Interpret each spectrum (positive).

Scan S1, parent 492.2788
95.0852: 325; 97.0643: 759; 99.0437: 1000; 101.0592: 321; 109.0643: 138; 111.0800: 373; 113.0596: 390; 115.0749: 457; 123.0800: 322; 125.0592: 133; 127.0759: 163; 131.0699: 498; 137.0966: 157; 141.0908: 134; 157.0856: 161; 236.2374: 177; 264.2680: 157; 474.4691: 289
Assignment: Composition C23H42NO10+; not identified further. It comes off at 424 s.
Peaks:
  95.0852 = C7H11+
  97.0643 = C6H9O+
  99.0437 = C5H7O2+
  101.0592 = C5H9O2+
  109.0643 = C7H9O+
  111.0800 = C7H11O+
  113.0596 = C6H9O2+
  115.0749 = C6H11O2+
  123.0800 = C8H11O+
  125.0592 = C7H9O2+
  127.0759 = C7H11O2+
  131.0699 = C6H11O3+
  137.0966 = C9H13O+
  141.0908 = C8H13O2+
  157.0856 = C8H13O3+
  236.2374 = C16H30N+
  264.2680 = C18H34N+

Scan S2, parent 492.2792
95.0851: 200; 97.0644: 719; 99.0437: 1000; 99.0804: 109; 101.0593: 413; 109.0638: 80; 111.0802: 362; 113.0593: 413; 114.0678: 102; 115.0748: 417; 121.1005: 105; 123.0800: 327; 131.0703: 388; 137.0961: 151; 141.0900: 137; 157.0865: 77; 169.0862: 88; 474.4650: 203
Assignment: Composition C23H42NO10+; not identified further. It comes off at 311 s.
Peaks:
  95.0851 = C7H11+
  97.0644 = C6H9O+
  99.0437 = C5H7O2+
  99.0804 = C6H11O+
  101.0593 = C5H9O2+
  109.0638 = C7H9O+
  111.0802 = C7H11O+
  113.0593 = C6H9O2+
  115.0748 = C6H11O2+
  121.1005 = C9H13+
  123.0800 = C8H11O+
  131.0703 = C6H11O3+
  137.0961 = C9H13O+
  141.0900 = C8H13O2+
  157.0865 = C8H13O3+
  169.0862 = C9H13O3+

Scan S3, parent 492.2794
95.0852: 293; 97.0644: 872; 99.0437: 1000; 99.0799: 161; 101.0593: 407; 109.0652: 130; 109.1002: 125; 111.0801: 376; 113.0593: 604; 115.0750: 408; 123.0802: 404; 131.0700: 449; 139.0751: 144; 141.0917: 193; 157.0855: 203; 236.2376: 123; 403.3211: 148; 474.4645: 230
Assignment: Composition C23H42NO10+; not identified further. It comes off at 347 s.
Peaks:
  95.0852 = C7H11+
  97.0644 = C6H9O+
  99.0437 = C5H7O2+
  99.0799 = C6H11O+
  101.0593 = C5H9O2+
  109.0652 = C7H9O+
  109.1002 = C8H13+
  111.0801 = C7H11O+
  113.0593 = C6H9O2+
  115.0750 = C6H11O2+
  123.0802 = C8H11O+
  131.0700 = C6H11O3+
  139.0751 = C8H11O2+
  157.0855 = C8H13O3+
  236.2376 = C16H30N+

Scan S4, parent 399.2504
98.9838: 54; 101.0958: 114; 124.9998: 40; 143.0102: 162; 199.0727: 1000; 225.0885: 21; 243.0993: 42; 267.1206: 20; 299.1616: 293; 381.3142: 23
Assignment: C18H39O7P, seen as [M+H]+. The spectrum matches Tri(butoxyethyl)phosphate, O(CCCC)CCOP(=O)(OCCOCCCC)OCCOCCCC (MSI level 2). Compound class: Organic phosphoric acids and derivatives. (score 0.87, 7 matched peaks). It comes off at 373 s.
Peaks:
  98.9838 = H4O4P+
  101.0958 = C6H13O+ (piece *CCOCCCC)
  124.9998 = C2H6O4P+
  143.0102 = C2H8O5P+
  199.0727 = C6H16O5P+
  225.0885 = C8H18O5P+
  243.0993 = C8H20O6P+
  299.1616 = C12H28O6P+ (piece *OP(=O)(OCCOCCCC)OCCOCCCC)

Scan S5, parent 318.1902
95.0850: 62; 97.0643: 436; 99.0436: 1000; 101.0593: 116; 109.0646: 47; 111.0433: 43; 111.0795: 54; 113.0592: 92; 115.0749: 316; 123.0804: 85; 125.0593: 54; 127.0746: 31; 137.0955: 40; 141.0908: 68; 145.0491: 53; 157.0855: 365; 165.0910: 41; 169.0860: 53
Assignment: Ion C15H28NO6+, likely [M+NH4]+ of C15H24O6; structure open. It comes off at 439 s.
Peaks:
  95.0850 = C7H11+
  97.0643 = C6H9O+
  99.0436 = C5H7O2+
  101.0593 = C5H9O2+
  109.0646 = C7H9O+
  111.0433 = C6H7O2+
  111.0795 = C7H11O+
  113.0592 = C6H9O2+
  115.0749 = C6H11O2+
  123.0804 = C8H11O+
  125.0593 = C7H9O2+
  141.0908 = C8H13O2+
  145.0491 = C6H9O4+
  157.0855 = C8H13O3+
  165.0910 = C10H13O2+
  169.0860 = C9H13O3+

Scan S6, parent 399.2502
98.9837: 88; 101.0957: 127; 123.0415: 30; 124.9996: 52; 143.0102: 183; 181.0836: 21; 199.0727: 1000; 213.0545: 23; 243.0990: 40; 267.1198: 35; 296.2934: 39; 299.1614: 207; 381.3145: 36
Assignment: Level 3: C18H39O7P | [M+H]+ | Tri(butoxyethyl)phosphate or isomer | CCCCOCCOP(=O)(OCCOCCCC)OCCOCCCC. (Organic acids and derivatives / Organic phosphoric acids and derivatives). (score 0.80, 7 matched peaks). It comes off at 405 s.
Peaks:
  98.9837 = H4O4P+
  101.0957 = C6H13O+
  124.9996 = C2H6O4P+
  143.0102 = C2H8O5P+
  199.0727 = C6H16O5P+
  243.0990 = C8H20O6P+
  299.1614 = C12H28O6P+

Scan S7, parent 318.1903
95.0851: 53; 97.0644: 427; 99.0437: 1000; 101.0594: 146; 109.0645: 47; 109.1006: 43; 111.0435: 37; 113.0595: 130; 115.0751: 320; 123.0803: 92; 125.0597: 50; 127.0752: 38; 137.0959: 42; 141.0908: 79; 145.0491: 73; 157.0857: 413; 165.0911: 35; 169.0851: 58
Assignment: Composition C15H28NO6+; not identified further. It comes off at 358 s.
Peaks:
  95.0851 = C7H11+
  97.0644 = C6H9O+
  99.0437 = C5H7O2+
  101.0594 = C5H9O2+
  109.0645 = C7H9O+
  109.1006 = C8H13+
  113.0595 = C6H9O2+
  115.0751 = C6H11O2+
  123.0803 = C8H11O+
  125.0597 = C7H9O2+
  137.0959 = C9H13O+
  141.0908 = C8H13O2+
  145.0491 = C6H9O4+
  157.0857 = C8H13O3+
  169.0851 = C9H13O3+

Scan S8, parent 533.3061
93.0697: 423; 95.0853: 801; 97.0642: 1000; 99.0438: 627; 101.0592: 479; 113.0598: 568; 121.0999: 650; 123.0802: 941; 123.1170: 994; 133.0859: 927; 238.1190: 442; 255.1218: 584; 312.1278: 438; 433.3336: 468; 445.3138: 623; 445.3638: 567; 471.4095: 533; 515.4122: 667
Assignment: Composition C25H45N2O10+; not identified further. This ion alone may not settle the call. It comes off at 407 s.
Peaks:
  93.0697 = C7H9+
  95.0853 = C7H11+
  97.0642 = C6H9O+
  99.0438 = C5H7O2+
  101.0592 = C5H9O2+
  113.0598 = C6H9O2+
  121.0999 = C9H13+
  123.0802 = C8H11O+
  123.1170 = C9H15+
  133.0859 = C6H13O3+
  238.1190 = C13H18O4+•
  255.1218 = C13H19O5+
  312.1278 = C11H22NO9+
  445.3138 = C24H45O7+ (loss of CN2O3)

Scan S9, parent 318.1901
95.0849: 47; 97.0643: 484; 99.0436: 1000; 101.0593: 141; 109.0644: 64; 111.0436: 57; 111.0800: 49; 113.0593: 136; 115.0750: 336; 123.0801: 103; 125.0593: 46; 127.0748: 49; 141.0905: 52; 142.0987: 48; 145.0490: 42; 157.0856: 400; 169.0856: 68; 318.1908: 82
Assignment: Ion C15H28NO6+, likely [M+NH4]+ of C15H24O6; structure open. It comes off at 333 s.
Peaks:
  95.0849 = C7H11+
  97.0643 = C6H9O+
  99.0436 = C5H7O2+
  101.0593 = C5H9O2+
  109.0644 = C7H9O+
  111.0436 = C6H7O2+
  111.0800 = C7H11O+
  113.0593 = C6H9O2+
  115.0750 = C6H11O2+
  123.0801 = C8H11O+
  125.0593 = C7H9O2+
  127.0748 = C7H11O2+
  141.0905 = C8H13O2+
  145.0490 = C6H9O4+
  157.0856 = C8H13O3+
  169.0856 = C9H13O3+
  318.1908 = C15H28NO6+ precursor

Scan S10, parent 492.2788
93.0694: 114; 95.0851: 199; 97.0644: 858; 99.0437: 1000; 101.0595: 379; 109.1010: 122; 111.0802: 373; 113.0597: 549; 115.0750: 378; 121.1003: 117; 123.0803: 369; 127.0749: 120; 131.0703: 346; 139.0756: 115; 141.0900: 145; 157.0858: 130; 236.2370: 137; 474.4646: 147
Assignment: Composition C23H42NO10+; not identified further. It comes off at 252 s.
Peaks:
  93.0694 = C7H9+
  95.0851 = C7H11+
  97.0644 = C6H9O+
  99.0437 = C5H7O2+
  101.0595 = C5H9O2+
  109.1010 = C8H13+
  111.0802 = C7H11O+
  113.0597 = C6H9O2+
  115.0750 = C6H11O2+
  121.1003 = C9H13+
  123.0803 = C8H11O+
  127.0749 = C7H11O2+
  131.0703 = C6H11O3+
  139.0756 = C8H11O2+
  141.0900 = C8H13O2+
  157.0858 = C8H13O3+
  236.2370 = C16H30N+

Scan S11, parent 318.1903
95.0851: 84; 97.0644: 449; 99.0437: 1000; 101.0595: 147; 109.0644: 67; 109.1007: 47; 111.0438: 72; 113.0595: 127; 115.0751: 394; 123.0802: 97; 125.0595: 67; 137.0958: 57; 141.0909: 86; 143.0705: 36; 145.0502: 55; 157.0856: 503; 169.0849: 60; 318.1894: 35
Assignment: Composition C15H28NO6+; not identified further. It comes off at 370 s.
Peaks:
  95.0851 = C7H11+
  97.0644 = C6H9O+
  99.0437 = C5H7O2+
  101.0595 = C5H9O2+
  109.0644 = C7H9O+
  109.1007 = C8H13+
  111.0438 = C6H7O2+
  113.0595 = C6H9O2+
  115.0751 = C6H11O2+
  123.0802 = C8H11O+
  125.0595 = C7H9O2+
  137.0958 = C9H13O+
  141.0909 = C8H13O2+
  157.0856 = C8H13O3+
  169.0849 = C9H13O3+
  318.1894 = C15H28NO6+ precursor

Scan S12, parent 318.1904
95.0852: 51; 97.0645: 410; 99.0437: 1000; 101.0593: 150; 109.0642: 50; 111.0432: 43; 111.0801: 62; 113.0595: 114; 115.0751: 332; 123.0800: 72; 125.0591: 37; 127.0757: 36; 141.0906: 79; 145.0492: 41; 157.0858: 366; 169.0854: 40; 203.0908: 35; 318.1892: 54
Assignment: Composition C15H28NO6+; not identified further. It comes off at 321 s.
Peaks:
  95.0852 = C7H11+
  97.0645 = C6H9O+
  99.0437 = C5H7O2+
  101.0593 = C5H9O2+
  109.0642 = C7H9O+
  111.0432 = C6H7O2+
  111.0801 = C7H11O+
  113.0595 = C6H9O2+
  115.0751 = C6H11O2+
  123.0800 = C8H11O+
  141.0906 = C8H13O2+
  145.0492 = C6H9O4+
  157.0858 = C8H13O3+
  169.0854 = C9H13O3+
  318.1892 = C15H28NO6+ precursor

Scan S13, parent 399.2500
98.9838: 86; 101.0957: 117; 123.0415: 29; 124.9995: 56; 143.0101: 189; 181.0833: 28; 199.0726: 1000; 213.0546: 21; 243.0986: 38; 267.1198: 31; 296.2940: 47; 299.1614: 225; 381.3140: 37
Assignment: C18H39O7P, [M+H]+: Tri(butoxyethyl)phosphate or an isomer (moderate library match). CCCCOCCOP(=O)(OCCOCCCC)OCCOCCCC. Belongs to Organic phosphoric acids and derivatives. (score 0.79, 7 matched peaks). It comes off at 422 s.
Peaks:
  98.9838 = H4O4P+
  101.0957 = C6H13O+
  124.9995 = C2H6O4P+
  143.0101 = C2H8O5P+
  199.0726 = C6H16O5P+
  243.0986 = C8H20O6P+
  299.1614 = C12H28O6P+

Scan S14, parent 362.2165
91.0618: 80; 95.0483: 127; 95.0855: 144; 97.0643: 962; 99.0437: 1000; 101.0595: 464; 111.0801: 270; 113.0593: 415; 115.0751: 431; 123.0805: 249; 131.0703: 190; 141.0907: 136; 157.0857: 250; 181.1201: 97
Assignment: Composition C17H32NO7+; not identified further. It comes off at 344 s.
Peaks:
  95.0483 = C6H7O+
  95.0855 = C7H11+
  97.0643 = C6H9O+
  99.0437 = C5H7O2+
  101.0595 = C5H9O2+
  111.0801 = C7H11O+
  113.0593 = C6H9O2+
  115.0751 = C6H11O2+
  123.0805 = C8H11O+
  131.0703 = C6H11O3+
  141.0907 = C8H13O2+
  157.0857 = C8H13O3+

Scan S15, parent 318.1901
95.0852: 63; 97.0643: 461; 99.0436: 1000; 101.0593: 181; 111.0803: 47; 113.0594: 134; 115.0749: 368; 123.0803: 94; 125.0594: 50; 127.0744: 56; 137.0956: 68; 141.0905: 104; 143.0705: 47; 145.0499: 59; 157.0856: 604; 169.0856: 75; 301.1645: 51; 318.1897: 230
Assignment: Composition C15H28NO6+; not identified further. It comes off at 430 s.
Peaks:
  95.0852 = C7H11+
  97.0643 = C6H9O+
  99.0436 = C5H7O2+
  101.0593 = C5H9O2+
  111.0803 = C7H11O+
  113.0594 = C6H9O2+
  115.0749 = C6H11O2+
  123.0803 = C8H11O+
  125.0594 = C7H9O2+
  127.0744 = C7H11O2+
  137.0956 = C9H13O+
  141.0905 = C8H13O2+
  143.0705 = C7H11O3+
  145.0499 = C6H9O4+
  157.0856 = C8H13O3+
  169.0856 = C9H13O3+
  301.1645 = C15H25O6+ (loss of NH3)
  318.1897 = C15H28NO6+ precursor

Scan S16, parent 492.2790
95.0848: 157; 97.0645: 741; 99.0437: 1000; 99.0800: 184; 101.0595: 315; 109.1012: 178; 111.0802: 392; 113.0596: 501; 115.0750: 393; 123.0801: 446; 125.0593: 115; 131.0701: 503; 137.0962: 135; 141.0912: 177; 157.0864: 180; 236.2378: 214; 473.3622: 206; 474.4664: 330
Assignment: Composition C23H42NO10+; not identified further. It comes off at 415 s.
Peaks:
  95.0848 = C7H11+
  97.0645 = C6H9O+
  99.0437 = C5H7O2+
  99.0800 = C6H11O+
  101.0595 = C5H9O2+
  109.1012 = C8H13+
  111.0802 = C7H11O+
  113.0596 = C6H9O2+
  115.0750 = C6H11O2+
  123.0801 = C8H11O+
  125.0593 = C7H9O2+
  131.0701 = C6H11O3+
  137.0962 = C9H13O+
  141.0912 = C8H13O2+
  157.0864 = C8H13O3+

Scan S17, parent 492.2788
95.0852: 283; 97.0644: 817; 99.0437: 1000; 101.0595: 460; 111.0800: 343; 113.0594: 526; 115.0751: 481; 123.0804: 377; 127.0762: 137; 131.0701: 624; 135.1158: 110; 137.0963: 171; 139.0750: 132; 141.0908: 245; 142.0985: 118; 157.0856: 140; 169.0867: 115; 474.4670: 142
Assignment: Composition C23H42NO10+; not identified further. It comes off at 335 s.
Peaks:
  95.0852 = C7H11+
  97.0644 = C6H9O+
  99.0437 = C5H7O2+
  101.0595 = C5H9O2+
  111.0800 = C7H11O+
  113.0594 = C6H9O2+
  115.0751 = C6H11O2+
  123.0804 = C8H11O+
  131.0701 = C6H11O3+
  135.1158 = C10H15+
  137.0963 = C9H13O+
  139.0750 = C8H11O2+
  141.0908 = C8H13O2+
  157.0856 = C8H13O3+

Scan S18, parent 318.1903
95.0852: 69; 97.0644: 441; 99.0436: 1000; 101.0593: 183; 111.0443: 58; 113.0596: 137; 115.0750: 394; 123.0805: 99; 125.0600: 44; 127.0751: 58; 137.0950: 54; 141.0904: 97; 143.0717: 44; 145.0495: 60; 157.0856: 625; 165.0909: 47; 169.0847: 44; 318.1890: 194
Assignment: Composition C15H28NO6+; not identified further. It comes off at 412 s.
Peaks:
  95.0852 = C7H11+
  97.0644 = C6H9O+
  99.0436 = C5H7O2+
  101.0593 = C5H9O2+
  111.0443 = C6H7O2+
  113.0596 = C6H9O2+
  115.0750 = C6H11O2+
  123.0805 = C8H11O+
  125.0600 = C7H9O2+
  127.0751 = C7H11O2+
  137.0950 = C9H13O+
  141.0904 = C8H13O2+
  145.0495 = C6H9O4+
  157.0856 = C8H13O3+
  165.0909 = C10H13O2+
  169.0847 = C9H13O3+
  318.1890 = C15H28NO6+ precursor

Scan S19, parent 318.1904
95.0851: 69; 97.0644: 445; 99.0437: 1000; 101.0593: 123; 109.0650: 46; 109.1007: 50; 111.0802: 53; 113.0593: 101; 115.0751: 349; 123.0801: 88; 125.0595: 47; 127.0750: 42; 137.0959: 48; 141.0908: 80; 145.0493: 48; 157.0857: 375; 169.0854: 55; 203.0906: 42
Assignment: Composition C15H28NO6+; not identified further. It comes off at 391 s.
Peaks:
  95.0851 = C7H11+
  97.0644 = C6H9O+
  99.0437 = C5H7O2+
  101.0593 = C5H9O2+
  109.0650 = C7H9O+
  109.1007 = C8H13+
  111.0802 = C7H11O+
  113.0593 = C6H9O2+
  115.0751 = C6H11O2+
  123.0801 = C8H11O+
  125.0595 = C7H9O2+
  127.0750 = C7H11O2+
  137.0959 = C9H13O+
  141.0908 = C8H13O2+
  145.0493 = C6H9O4+
  157.0857 = C8H13O3+
  169.0854 = C9H13O3+
  203.0906 = C9H15O5+

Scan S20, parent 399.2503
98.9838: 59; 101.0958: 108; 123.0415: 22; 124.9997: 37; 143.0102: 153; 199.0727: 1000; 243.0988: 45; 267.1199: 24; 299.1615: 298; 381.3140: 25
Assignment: Neutral formula C18H39O7P ([M+H]+); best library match Tri(butoxyethyl)phosphate, SMILES CCCCOCCOP(=O)(OCCOCCCC)OCCOCCCC. Stereochemistry is not determined. (Organic acids and derivatives > Organic phosphoric acids and derivatives). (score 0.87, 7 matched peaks). It comes off at 385 s.
Peaks:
  98.9838 = H4O4P+
  101.0958 = C6H13O+ (piece *CCOCCCC)
  124.9997 = C2H6O4P+
  143.0102 = C2H8O5P+
  199.0727 = C6H16O5P+
  243.0988 = C8H20O6P+
  299.1615 = C12H28O6P+ (piece *OP(=O)(OCCOCCCC)OCCOCCCC)

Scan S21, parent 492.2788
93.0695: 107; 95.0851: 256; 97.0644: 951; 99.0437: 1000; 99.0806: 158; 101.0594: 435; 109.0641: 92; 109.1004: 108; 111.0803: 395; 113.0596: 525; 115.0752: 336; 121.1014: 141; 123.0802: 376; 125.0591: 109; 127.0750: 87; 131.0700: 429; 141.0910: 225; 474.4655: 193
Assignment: Composition C23H42NO10+; not identified further. It comes off at 288 s.
Peaks:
  93.0695 = C7H9+
  95.0851 = C7H11+
  97.0644 = C6H9O+
  99.0437 = C5H7O2+
  99.0806 = C6H11O+
  101.0594 = C5H9O2+
  109.0641 = C7H9O+
  109.1004 = C8H13+
  111.0803 = C7H11O+
  113.0596 = C6H9O2+
  115.0752 = C6H11O2+
  121.1014 = C9H13+
  123.0802 = C8H11O+
  125.0591 = C7H9O2+
  127.0750 = C7H11O2+
  131.0700 = C6H11O3+
  141.0910 = C8H13O2+

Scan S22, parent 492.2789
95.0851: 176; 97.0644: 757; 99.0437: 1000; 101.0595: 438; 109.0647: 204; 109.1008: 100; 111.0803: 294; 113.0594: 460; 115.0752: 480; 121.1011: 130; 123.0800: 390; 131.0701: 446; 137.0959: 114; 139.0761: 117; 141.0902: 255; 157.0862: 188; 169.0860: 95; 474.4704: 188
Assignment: Composition C23H42NO10+; not identified further. It comes off at 262 s.
Peaks:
  95.0851 = C7H11+
  97.0644 = C6H9O+
  99.0437 = C5H7O2+
  101.0595 = C5H9O2+
  109.0647 = C7H9O+
  109.1008 = C8H13+
  111.0803 = C7H11O+
  113.0594 = C6H9O2+
  115.0752 = C6H11O2+
  121.1011 = C9H13+
  123.0800 = C8H11O+
  131.0701 = C6H11O3+
  137.0959 = C9H13O+
  141.0902 = C8H13O2+
  157.0862 = C8H13O3+
  169.0860 = C9H13O3+

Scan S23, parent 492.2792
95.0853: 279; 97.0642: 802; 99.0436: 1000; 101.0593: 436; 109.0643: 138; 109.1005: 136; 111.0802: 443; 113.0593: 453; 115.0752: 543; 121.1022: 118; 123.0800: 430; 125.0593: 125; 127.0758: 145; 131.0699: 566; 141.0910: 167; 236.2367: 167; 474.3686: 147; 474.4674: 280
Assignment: Composition C23H42NO10+; not identified further. It comes off at 406 s.
Peaks:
  95.0853 = C7H11+
  97.0642 = C6H9O+
  99.0436 = C5H7O2+
  101.0593 = C5H9O2+
  109.0643 = C7H9O+
  109.1005 = C8H13+
  111.0802 = C7H11O+
  113.0593 = C6H9O2+
  115.0752 = C6H11O2+
  123.0800 = C8H11O+
  125.0593 = C7H9O2+
  127.0758 = C7H11O2+
  131.0699 = C6H11O3+
  141.0910 = C8H13O2+
  236.2367 = C16H30N+

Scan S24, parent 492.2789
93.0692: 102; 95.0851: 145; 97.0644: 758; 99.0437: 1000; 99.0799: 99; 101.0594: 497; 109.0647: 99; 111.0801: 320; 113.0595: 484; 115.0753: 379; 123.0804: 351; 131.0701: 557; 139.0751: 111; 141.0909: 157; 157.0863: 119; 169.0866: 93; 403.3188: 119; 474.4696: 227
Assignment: Composition C23H42NO10+; not identified further. It comes off at 372 s.
Peaks:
  93.0692 = C7H9+
  95.0851 = C7H11+
  97.0644 = C6H9O+
  99.0437 = C5H7O2+
  99.0799 = C6H11O+
  101.0594 = C5H9O2+
  109.0647 = C7H9O+
  111.0801 = C7H11O+
  113.0595 = C6H9O2+
  115.0753 = C6H11O2+
  123.0804 = C8H11O+
  131.0701 = C6H11O3+
  139.0751 = C8H11O2+
  141.0909 = C8H13O2+
  157.0863 = C8H13O3+

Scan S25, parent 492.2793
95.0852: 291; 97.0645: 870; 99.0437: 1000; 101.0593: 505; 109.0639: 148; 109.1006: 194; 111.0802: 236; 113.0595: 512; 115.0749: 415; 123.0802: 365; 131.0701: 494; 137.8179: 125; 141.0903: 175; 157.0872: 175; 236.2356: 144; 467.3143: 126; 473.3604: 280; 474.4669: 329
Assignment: Composition C23H42NO10+; not identified further. It comes off at 433 s.
Peaks:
  95.0852 = C7H11+
  97.0645 = C6H9O+
  99.0437 = C5H7O2+
  101.0593 = C5H9O2+
  109.0639 = C7H9O+
  109.1006 = C8H13+
  111.0802 = C7H11O+
  113.0595 = C6H9O2+
  115.0749 = C6H11O2+
  123.0802 = C8H11O+
  131.0701 = C6H11O3+
  141.0903 = C8H13O2+

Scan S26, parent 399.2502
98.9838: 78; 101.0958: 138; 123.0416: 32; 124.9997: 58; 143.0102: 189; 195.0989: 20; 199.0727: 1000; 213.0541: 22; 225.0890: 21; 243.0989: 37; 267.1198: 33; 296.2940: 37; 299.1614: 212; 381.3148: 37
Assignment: Level 3: C18H39O7P | [M+H]+ | Tri(butoxyethyl)phosphate or isomer | CCCCOCCOP(=O)(OCCOCCCC)OCCOCCCC. Class: Organic acids and derivatives / Organic phosphoric acids and derivatives. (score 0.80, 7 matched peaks). It comes off at 413 s.
Peaks:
  98.9838 = H4O4P+
  101.0958 = C6H13O+
  124.9997 = C2H6O4P+
  143.0102 = C2H8O5P+
  199.0727 = C6H16O5P+
  225.0890 = C8H18O5P+
  243.0989 = C8H20O6P+
  299.1614 = C12H28O6P+

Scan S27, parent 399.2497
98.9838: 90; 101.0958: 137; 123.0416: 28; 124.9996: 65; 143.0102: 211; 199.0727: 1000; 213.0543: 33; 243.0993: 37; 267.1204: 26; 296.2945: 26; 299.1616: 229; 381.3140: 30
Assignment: C18H39O7P, [M+H]+: Tri(butoxyethyl)phosphate or an isomer (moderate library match). CCCCOCCOP(=O)(OCCOCCCC)OCCOCCCC. Compound class: Organic phosphoric acids and derivatives. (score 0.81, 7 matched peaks). It comes off at 392 s.
Peaks:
  98.9838 = H4O4P+
  101.0958 = C6H13O+
  124.9996 = C2H6O4P+
  143.0102 = C2H8O5P+
  199.0727 = C6H16O5P+
  243.0993 = C8H20O6P+
  299.1616 = C12H28O6P+

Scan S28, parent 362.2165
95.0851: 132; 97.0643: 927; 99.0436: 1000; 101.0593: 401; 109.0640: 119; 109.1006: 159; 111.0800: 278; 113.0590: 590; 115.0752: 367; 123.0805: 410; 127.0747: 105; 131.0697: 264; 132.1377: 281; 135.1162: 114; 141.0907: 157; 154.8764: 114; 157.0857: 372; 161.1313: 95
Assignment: Composition C17H32NO7+; not identified further. It comes off at 437 s.
Peaks:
  95.0851 = C7H11+
  97.0643 = C6H9O+
  99.0436 = C5H7O2+
  101.0593 = C5H9O2+
  109.0640 = C7H9O+
  109.1006 = C8H13+
  111.0800 = C7H11O+
  113.0590 = C6H9O2+
  115.0752 = C6H11O2+
  123.0805 = C8H11O+
  127.0747 = C7H11O2+
  131.0697 = C6H11O3+
  135.1162 = C10H15+
  141.0907 = C8H13O2+
  157.0857 = C8H13O3+
  161.1313 = C12H17+

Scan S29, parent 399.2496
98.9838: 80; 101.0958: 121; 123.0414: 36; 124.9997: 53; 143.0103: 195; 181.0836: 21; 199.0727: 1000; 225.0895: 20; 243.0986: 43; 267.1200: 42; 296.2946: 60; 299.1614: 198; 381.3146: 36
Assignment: C18H39O7P, [M+H]+: Tri(butoxyethyl)phosphate or an isomer (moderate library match). CCCCOCCOP(=O)(OCCOCCCC)OCCOCCCC. (Organic phosphoric acids and derivatives). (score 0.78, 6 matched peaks). It comes off at 431 s.
Peaks:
  124.9997 = C2H6O4P+
  143.0103 = C2H8O5P+
  199.0727 = C6H16O5P+
  243.0986 = C8H20O6P+
  299.1614 = C12H28O6P+

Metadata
MS platform: LTQ Velos ETD
Sample: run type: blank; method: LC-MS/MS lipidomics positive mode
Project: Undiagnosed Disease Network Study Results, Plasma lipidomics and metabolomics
